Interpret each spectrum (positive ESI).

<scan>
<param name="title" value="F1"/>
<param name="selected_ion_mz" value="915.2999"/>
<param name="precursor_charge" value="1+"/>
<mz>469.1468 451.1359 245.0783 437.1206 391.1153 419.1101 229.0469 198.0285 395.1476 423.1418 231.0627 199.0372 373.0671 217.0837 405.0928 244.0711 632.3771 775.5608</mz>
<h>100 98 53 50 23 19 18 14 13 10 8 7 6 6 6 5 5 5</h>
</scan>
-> The ion is C46H52NaO18+. Confidence 0.91. Observed at 4.7 min.
Peak formulas, by exact mass: m/z 198.0285 C10H7NaO3+•; m/z 199.0372 C10H8NaO3+; m/z 217.0837 C11H14NaO3+; m/z 229.0469 C11H10NaO4+; m/z 231.0627 C11H12NaO4+; m/z 245.0783 C12H14NaO4+; m/z 391.1153 C21H20NaO6+; m/z 395.1476 C21H24NaO6+; m/z 419.1101 C22H20NaO7+; m/z 423.1418 C22H24NaO7+; m/z 437.1206 C22H22NaO8+; m/z 451.1359 C23H24NaO8+; m/z 469.1468 C23H26NaO9+

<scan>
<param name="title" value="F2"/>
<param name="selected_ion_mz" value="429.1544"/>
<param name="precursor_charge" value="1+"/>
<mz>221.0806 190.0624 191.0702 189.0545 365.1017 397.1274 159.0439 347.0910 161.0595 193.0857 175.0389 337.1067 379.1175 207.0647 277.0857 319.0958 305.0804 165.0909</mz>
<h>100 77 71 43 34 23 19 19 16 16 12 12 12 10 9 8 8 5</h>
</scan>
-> The ion is C23H25O8+. Confidence 0.93. Observed at 4.7 min.
Peak formulas, by exact mass: m/z 159.0439 C10H7O2+; m/z 161.0595 C10H9O2+; m/z 165.0909 C10H13O2+; m/z 175.0389 C10H7O3+; m/z 189.0545 C11H9O3+; m/z 190.0624 C11H10O3+•; m/z 191.0702 C11H11O3+; m/z 193.0857 C11H13O3+; m/z 207.0647 C11H11O4+; m/z 221.0806 C12H13O4+; m/z 277.0857 C18H13O3+; m/z 337.1067 C20H17O5+ loss of C3H8O3; m/z 347.0910 C21H15O5+ loss of C2H10O3; m/z 365.1017 C21H17O6+ loss of C2H8O2; m/z 379.1175 C22H19O6+ loss of CH6O2; m/z 397.1274 C22H21O7+ loss of CH4O

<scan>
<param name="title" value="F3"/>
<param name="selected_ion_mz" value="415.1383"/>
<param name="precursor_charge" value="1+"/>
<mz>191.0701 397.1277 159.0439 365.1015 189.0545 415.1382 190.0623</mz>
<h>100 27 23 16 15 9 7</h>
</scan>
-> The ion is C22H23O8+. Confidence 1.00. Observed at 4.7 min.
Peak formulas, by exact mass: m/z 159.0439 C10H7O2+; m/z 189.0545 C11H9O3+; m/z 191.0701 C11H11O3+; m/z 365.1015 C21H17O6+ loss of CH6O2; m/z 397.1277 C22H21O7+ loss of H2O; m/z 415.1382 C22H23O8+ precursor

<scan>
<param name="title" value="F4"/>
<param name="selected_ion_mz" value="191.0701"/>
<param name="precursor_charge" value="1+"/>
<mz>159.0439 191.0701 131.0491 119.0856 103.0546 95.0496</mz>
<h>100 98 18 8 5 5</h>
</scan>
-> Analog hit: Sinapyl alcohol | COc1cc(C=CCO)cc(OC)c1O | [M+H-H2O]+ | delta -2.0157 | -H2. That gives C11H11O3+. The formula is firmer than the structure. Co-elutes with F2, which gives this ion as a fragment: possibly formed in the source. Observed at 4.8 min.
Peak formulas, by exact mass: m/z 95.0496 C6H7O+ loss of C5H4O2; m/z 103.0546 C8H7+ loss of C3H4O3; m/z 119.0856 C9H11+ loss of C2O3; m/z 131.0491 C9H7O+ loss of C2H4O2; m/z 159.0439 C10H7O2+ loss of CH4O; m/z 191.0701 C11H11O3+ precursor

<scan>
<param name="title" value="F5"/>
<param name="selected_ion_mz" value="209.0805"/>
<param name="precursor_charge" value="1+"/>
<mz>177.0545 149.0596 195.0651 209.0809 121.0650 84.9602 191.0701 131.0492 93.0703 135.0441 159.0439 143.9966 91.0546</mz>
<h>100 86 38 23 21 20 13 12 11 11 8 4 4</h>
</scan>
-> The ion is C11H13O4+. Confidence 1.00. Observed at 4.8 min.
Peak formulas, by exact mass: m/z 91.0546 C7H7+; m/z 93.0703 C7H9+; m/z 121.0650 C8H9O+ loss of C3H4O3; m/z 131.0492 C9H7O+ loss of C2H6O3; m/z 135.0441 C8H7O2+ loss of C3H6O2; m/z 149.0596 C9H9O2+ loss of C2H4O2; m/z 159.0439 C10H7O2+ loss of CH6O2; m/z 177.0545 C10H9O3+ loss of CH4O; m/z 191.0701 C11H11O3+ loss of H2O; m/z 195.0651 C10H11O4+ loss of CH2; m/z 209.0809 C11H13O4+ precursor

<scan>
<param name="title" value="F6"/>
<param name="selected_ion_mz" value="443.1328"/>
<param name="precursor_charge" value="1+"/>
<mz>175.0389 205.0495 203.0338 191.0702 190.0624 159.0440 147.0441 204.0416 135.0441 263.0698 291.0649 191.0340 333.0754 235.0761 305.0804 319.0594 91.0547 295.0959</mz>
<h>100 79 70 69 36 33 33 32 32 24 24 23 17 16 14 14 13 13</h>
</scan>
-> Level 4: C23H22O9 | [M+H]+. Observed at 4.8 min.
Peak formulas, by exact mass: m/z 91.0547 C7H7+; m/z 135.0441 C8H7O2+; m/z 147.0441 C9H7O2+; m/z 159.0440 C10H7O2+; m/z 175.0389 C10H7O3+; m/z 190.0624 C11H10O3+•; m/z 191.0340 C10H7O4+; m/z 191.0702 C11H11O3+; m/z 203.0338 C11H7O4+; m/z 204.0416 C11H8O4+•; m/z 205.0495 C11H9O4+; m/z 235.0761 C16H11O2+; m/z 263.0698 C17H11O3+; m/z 291.0649 C18H11O4+; m/z 295.0959 C18H15O4+; m/z 305.0804 C19H13O4+; m/z 333.0754 C20H13O5+

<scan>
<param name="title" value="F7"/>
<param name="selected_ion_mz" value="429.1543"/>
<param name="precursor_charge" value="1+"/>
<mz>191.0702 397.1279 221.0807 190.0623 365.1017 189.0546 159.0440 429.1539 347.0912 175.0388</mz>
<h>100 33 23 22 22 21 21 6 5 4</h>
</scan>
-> The ion is C23H25O8+. Confidence 0.93. Observed at 4.8 min.
Peak formulas, by exact mass: m/z 159.0440 C10H7O2+; m/z 175.0388 C10H7O3+; m/z 189.0546 C11H9O3+; m/z 190.0623 C11H10O3+•; m/z 191.0702 C11H11O3+; m/z 221.0807 C12H13O4+; m/z 347.0912 C21H15O5+ loss of C2H10O3; m/z 365.1017 C21H17O6+ loss of C2H8O2; m/z 397.1279 C22H21O7+ loss of CH4O; m/z 429.1539 C23H25O8+ precursor

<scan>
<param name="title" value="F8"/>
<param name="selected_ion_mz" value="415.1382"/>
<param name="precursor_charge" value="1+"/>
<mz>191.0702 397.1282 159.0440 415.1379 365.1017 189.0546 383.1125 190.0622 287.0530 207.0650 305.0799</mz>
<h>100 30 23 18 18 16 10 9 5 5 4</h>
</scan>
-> The ion is C22H23O8+. Confidence 1.00. Observed at 4.8 min.
Peak formulas, by exact mass: m/z 159.0440 C10H7O2+; m/z 189.0546 C11H9O3+; m/z 191.0702 C11H11O3+; m/z 207.0650 C11H11O4+; m/z 365.1017 C21H17O6+ loss of CH6O2; m/z 383.1125 C21H19O7+ loss of CH4O; m/z 397.1282 C22H21O7+ loss of H2O; m/z 415.1379 C22H23O8+ precursor

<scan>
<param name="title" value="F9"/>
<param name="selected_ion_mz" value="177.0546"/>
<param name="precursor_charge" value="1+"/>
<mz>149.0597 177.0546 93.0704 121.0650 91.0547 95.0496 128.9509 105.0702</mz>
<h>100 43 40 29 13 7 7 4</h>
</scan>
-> The ion is C10H9O3+. Confidence 1.00. Observed at 4.8 min.
Peak formulas, by exact mass: m/z 91.0547 C7H7+ loss of C3H2O3; m/z 93.0704 C7H9+ loss of C3O3; m/z 95.0496 C6H7O+ loss of C4H2O2; m/z 105.0702 C8H9+ loss of C2O3; m/z 121.0650 C8H9O+ loss of C2O2; m/z 149.0597 C9H9O2+ loss of CO; m/z 177.0546 C10H9O3+ precursor

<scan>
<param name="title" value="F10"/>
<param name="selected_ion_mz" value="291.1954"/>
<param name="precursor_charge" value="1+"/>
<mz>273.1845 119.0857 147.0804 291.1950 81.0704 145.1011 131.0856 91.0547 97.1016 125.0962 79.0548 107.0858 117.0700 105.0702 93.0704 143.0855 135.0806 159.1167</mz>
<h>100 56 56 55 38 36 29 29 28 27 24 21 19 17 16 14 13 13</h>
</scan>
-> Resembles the [M+H-2H2O]+ spectrum of FA 18:2;O3 (m/z 293.2111); the precursor differs by -H2. That gives C18H27O3+. The formula is firmer than the structure. Observed at 4.8 min.
Peak formulas, by exact mass: m/z 79.0548 C6H7+; m/z 81.0704 C6H9+; m/z 91.0547 C7H7+; m/z 93.0704 C7H9+; m/z 97.1016 C7H13+; m/z 105.0702 C8H9+; m/z 107.0858 C8H11+; m/z 117.0700 C9H9+; m/z 119.0857 C9H11+; m/z 125.0962 C8H13O+; m/z 131.0856 C10H11+; m/z 135.0806 C9H11O+; m/z 143.0855 C11H11+; m/z 145.1011 C11H13+; m/z 147.0804 C10H11O+; m/z 159.1167 C12H15+; m/z 273.1845 C18H25O2+ loss of H2O; m/z 291.1950 C18H27O3+ precursor

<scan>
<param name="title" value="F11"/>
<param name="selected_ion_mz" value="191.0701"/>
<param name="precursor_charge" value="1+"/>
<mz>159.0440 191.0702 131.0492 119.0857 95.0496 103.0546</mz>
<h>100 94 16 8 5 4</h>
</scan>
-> The ion is C11H11O3+. Confidence 1.00. Observed at 4.8 min.
Peak formulas, by exact mass: m/z 95.0496 C6H7O+ loss of C5H4O2; m/z 103.0546 C8H7+ loss of C3H4O3; m/z 119.0857 C9H11+ loss of C2O3; m/z 131.0492 C9H7O+ loss of C2H4O2; m/z 159.0440 C10H7O2+ loss of CH4O; m/z 191.0702 C11H11O3+ precursor

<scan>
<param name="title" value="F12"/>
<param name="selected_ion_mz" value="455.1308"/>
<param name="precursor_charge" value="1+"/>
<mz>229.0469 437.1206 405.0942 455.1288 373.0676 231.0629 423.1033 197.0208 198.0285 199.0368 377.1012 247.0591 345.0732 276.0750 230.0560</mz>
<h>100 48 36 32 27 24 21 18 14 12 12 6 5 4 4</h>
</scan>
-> Best ion formula, uncertain: C22H24NaO9+. Confidence 0.66. Observed at 4.9 min.
Peak formulas, by exact mass: m/z 197.0208 C10H6NaO3+; m/z 198.0285 C10H7NaO3+•; m/z 199.0368 C10H8NaO3+; m/z 229.0469 C11H10NaO4+; m/z 231.0629 C11H12NaO4+; m/z 247.0591 C11H12NaO5+; m/z 377.1012 C20H18NaO6+ loss of C2H6O3; m/z 437.1206 C22H22NaO8+ loss of H2O; m/z 455.1288 C22H24NaO9+ precursor

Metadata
Organism: Stachytarpheta cayennensis
MS platform: Q Exactive
Preparation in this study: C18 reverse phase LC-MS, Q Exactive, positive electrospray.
This injection: method: C18 reverse phase, positive mode, Q Exactive; latitude and longitude as deposited: 21.62 N, 158.02 W; material: plant; extract: methanol-water (4:1)
Title: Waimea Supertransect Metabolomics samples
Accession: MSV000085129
